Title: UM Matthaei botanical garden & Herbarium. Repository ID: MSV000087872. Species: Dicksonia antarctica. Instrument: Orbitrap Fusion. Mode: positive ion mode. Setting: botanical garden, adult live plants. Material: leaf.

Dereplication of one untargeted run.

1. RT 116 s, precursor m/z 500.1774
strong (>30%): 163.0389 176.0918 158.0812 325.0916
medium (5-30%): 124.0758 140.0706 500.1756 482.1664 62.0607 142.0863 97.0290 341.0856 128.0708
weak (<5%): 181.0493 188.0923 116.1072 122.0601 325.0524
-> Ion formula C22H30NO12+; adduct and structure open.
Peaks:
500.1756: C22H30NO12+ precursor
482.1664: C22H28NO11+ (loss of H2O)
341.0856: C15H17O9+
325.0916: C15H17O8+
181.0493: C9H9O4+
176.0918: C7H14NO4+
158.0812: C7H12NO3+
142.0863: C7H12NO2+
140.0706: C7H10NO2+
128.0708: C6H10NO2+
124.0758: C7H10NO+
97.0290: C5H5O2+
62.0607: C2H8NO+

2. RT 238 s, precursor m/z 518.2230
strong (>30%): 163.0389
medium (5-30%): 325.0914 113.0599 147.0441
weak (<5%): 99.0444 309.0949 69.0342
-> Ion C23H36NO12+, likely [M+NH4]+ of C23H32O12; structure open.
Peaks:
325.0914: C15H17O8+
147.0441: C9H7O2+
113.0599: C6H9O2+
99.0444: C5H7O2+

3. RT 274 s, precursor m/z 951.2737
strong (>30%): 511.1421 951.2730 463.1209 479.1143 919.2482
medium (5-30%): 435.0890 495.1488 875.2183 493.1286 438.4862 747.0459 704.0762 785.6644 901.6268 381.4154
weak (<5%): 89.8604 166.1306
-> Not annotated.

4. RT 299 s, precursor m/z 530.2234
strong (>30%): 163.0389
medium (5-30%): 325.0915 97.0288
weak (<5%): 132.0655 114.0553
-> Ion C24H36NO12+, likely [M+NH4]+ of C24H32O12; structure open.
Peaks:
325.0915: C15H17O8+
97.0288: C5H5O2+

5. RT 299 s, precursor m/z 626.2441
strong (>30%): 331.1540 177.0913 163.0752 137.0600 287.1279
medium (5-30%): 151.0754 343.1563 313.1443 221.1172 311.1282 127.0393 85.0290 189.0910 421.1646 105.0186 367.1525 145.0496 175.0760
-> Ion formula C29H40NO14+; adduct and structure open.
Peaks:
367.1525: C22H23O5+
343.1563: C23H21NO2+•
331.1540: C19H23O5+
313.1443: C19H21O4+
311.1282: C19H19O4+
287.1279: C17H19O4+
221.1172: C13H17O3+
189.0910: C12H13O2+
177.0913: C11H13O2+
175.0760: C11H11O2+
163.0752: C10H11O2+
151.0754: C9H11O2+
145.0496: C6H9O4+
137.0600: C8H9O2+
127.0393: C6H7O3+
105.0186: C3H5O4+
85.0290: C4H5O2+

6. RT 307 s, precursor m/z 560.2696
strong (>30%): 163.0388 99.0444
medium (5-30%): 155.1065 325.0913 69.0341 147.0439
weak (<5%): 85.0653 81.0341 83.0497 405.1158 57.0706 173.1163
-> Ion C26H42NO12+, likely [M+NH4]+ of C26H38O12; structure open.
Peaks:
325.0913: C15H17O8+
155.1065: C9H15O2+
147.0439: C9H7O2+
99.0444: C5H7O2+
85.0653: C5H9O+
81.0341: C5H5O+
69.0341: C4H5O+

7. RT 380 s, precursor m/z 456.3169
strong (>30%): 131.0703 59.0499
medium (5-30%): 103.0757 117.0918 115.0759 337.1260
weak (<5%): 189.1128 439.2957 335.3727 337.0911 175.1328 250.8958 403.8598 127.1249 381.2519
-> Ion C21H46NO9+, likely [M+NH4]+ of C21H42O9; structure open. Likely class: Organooxygen compounds.
Ranked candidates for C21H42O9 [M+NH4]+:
CC(O)COC(C)COC(C)COC(C)COC(C)COC(C)COC(C)C(=O)O (in silico) 15%
CC(O)COC(C)COC(C)COC(C)COC(C)COC(C)COCCC(=O)O 5%
not listed 80%
Peaks:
189.1128: C9H17O4+
131.0703: C6H11O3+
117.0918: C6H13O2+
115.0759: C6H11O2+
103.0757: C5H11O2+
59.0499: C3H7O+

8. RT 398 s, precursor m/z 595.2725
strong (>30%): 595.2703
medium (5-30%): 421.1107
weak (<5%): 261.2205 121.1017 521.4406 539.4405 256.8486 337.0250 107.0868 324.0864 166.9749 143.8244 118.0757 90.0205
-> Not annotated.

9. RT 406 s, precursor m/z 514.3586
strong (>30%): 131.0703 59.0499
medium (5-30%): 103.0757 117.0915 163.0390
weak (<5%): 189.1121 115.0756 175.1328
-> Ion C24H52NO10+, likely [M+NH4]+ of C24H48O10; structure open.
Ranked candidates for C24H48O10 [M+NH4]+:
CC(O)COC(C)COC(C)COC(C)COC(C)COC(C)COC(C)COC(C)C(=O)O (in silico) 16%
CC(O)COC(C)COC(C)COC(C)C(=O)OC(C)COC(C)COC(C)COC(C)CO 8%
CC(O)COC(C)COC(C)COC(C)COC(C)COC(C)COC(C)COCCC(=O)O 4%
not listed 72%
Peaks:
189.1121: C9H17O4+
131.0703: C6H11O3+
117.0915: C6H13O2+
103.0757: C5H11O2+
59.0499: C3H7O+

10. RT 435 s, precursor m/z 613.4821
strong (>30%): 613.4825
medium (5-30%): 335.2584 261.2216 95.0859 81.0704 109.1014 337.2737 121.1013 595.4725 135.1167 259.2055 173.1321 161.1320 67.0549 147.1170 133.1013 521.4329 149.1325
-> Ion formula C39H65O5+; adduct and structure open.
Peaks:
613.4825: C39H65O5+ precursor
595.4725: C39H63O4+ (loss of H2O)
337.2737: C21H37O3+
335.2584: C21H35O3+
261.2216: C18H29O+
259.2055: C18H27O+
173.1321: C13H17+
161.1320: C12H17+
149.1325: C11H17+
147.1170: C11H15+
135.1167: C10H15+
133.1013: C10H13+
121.1013: C9H13+
109.1014: C8H13+
95.0859: C7H11+
81.0704: C6H9+
67.0549: C5H7+

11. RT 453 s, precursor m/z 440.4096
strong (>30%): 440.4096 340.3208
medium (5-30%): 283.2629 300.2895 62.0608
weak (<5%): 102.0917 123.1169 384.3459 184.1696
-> Ion C27H54NO3+, likely [M+H]+ of C27H53NO3; structure open.
Ranked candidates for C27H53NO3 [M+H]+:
CCCCCCCCCCCCCCCC(=O)OCCN1C(C)(C)CC(O)CC1(C)C (in silico) 20%
not listed 80%
Peaks:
440.4096: C27H54NO3+ precursor
340.3208: C21H42NO2+
300.2895: C18H38NO2+
283.2629: C18H35O2+
102.0917: C5H12NO+
62.0608: C2H8NO+

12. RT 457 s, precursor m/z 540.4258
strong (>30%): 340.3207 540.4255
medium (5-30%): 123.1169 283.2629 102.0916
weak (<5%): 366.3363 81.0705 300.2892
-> Ion formula C31H58NO6+; adduct and structure open.
Peaks:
540.4255: C31H58NO6+ precursor
366.3363: C23H44NO2+
340.3207: C21H42NO2+
283.2629: C18H35O2+
123.1169: C9H15+
102.0916: C5H12NO+

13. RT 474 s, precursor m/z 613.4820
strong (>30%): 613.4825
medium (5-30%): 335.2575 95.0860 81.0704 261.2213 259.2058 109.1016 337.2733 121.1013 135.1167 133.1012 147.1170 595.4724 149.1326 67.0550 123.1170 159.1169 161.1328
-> Ion C39H65O5+, likely [M+H]+ of C39H64O5; structure open.
Peaks:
613.4825: C39H65O5+ precursor
595.4724: C39H63O4+ (loss of H2O)
337.2733: C21H37O3+
335.2575: C21H35O3+
261.2213: C18H29O+
259.2058: C18H27O+
161.1328: C12H17+
159.1169: C12H15+
149.1326: C11H17+
147.1170: C11H15+
135.1167: C10H15+
133.1012: C10H13+
123.1170: C9H15+
121.1013: C9H13+
109.1016: C8H13+
95.0860: C7H11+
81.0704: C6H9+
67.0550: C5H7+

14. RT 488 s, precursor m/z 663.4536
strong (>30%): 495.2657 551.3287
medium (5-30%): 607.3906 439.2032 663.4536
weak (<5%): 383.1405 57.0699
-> Tris(2,4-di-tert-butylphenyl)phosphate, C42H63O4P, [M+H]+, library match (level 2). SMILES CC(C)(C)c1ccc(OP(=O)(Oc2ccc(C(C)(C)C)cc2C(C)(C)C)Oc2ccc(C(C)(C)C)cc2C(C)(C)C)c(C(C)(C)C)c1.
Peaks:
663.4536: C42H64O4P+ precursor
607.3906: C38H56O4P+ (loss of C4H8)
551.3287: C34H48O4P+
495.2657: C30H40O4P+
439.2032: C26H32O4P+
383.1405: C22H24O4P+

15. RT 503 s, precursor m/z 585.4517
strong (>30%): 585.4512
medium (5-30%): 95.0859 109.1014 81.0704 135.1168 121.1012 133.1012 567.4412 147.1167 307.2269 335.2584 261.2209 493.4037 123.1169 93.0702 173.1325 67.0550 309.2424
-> Ion formula C37H61O5+; adduct and structure open.
Peaks:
585.4512: C37H61O5+ precursor
567.4412: C37H59O4+ (loss of H2O)
493.4037: C34H53O2+ (loss of C3H8O3)
335.2584: C21H35O3+
309.2424: C19H33O3+
307.2269: C19H31O3+
261.2209: C18H29O+
173.1325: C13H17+
147.1167: C11H15+
135.1168: C10H15+
133.1012: C10H13+
123.1169: C9H15+
121.1012: C9H13+
109.1014: C8H13+
95.0859: C7H11+
93.0702: C7H9+
81.0704: C6H9+
67.0550: C5H7+

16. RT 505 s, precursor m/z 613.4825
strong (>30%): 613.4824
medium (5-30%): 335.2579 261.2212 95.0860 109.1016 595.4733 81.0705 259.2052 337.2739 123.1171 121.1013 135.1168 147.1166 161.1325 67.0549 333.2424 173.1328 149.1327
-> Ion formula C39H65O5+; adduct and structure open.
Peaks:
613.4824: C39H65O5+ precursor
595.4733: C39H63O4+ (loss of H2O)
337.2739: C21H37O3+
335.2579: C21H35O3+
333.2424: C21H33O3+
261.2212: C18H29O+
259.2052: C18H27O+
173.1328: C13H17+
161.1325: C12H17+
149.1327: C11H17+
147.1166: C11H15+
135.1168: C10H15+
123.1171: C9H15+
121.1013: C9H13+
109.1016: C8H13+
95.0860: C7H11+
81.0705: C6H9+
67.0549: C5H7+
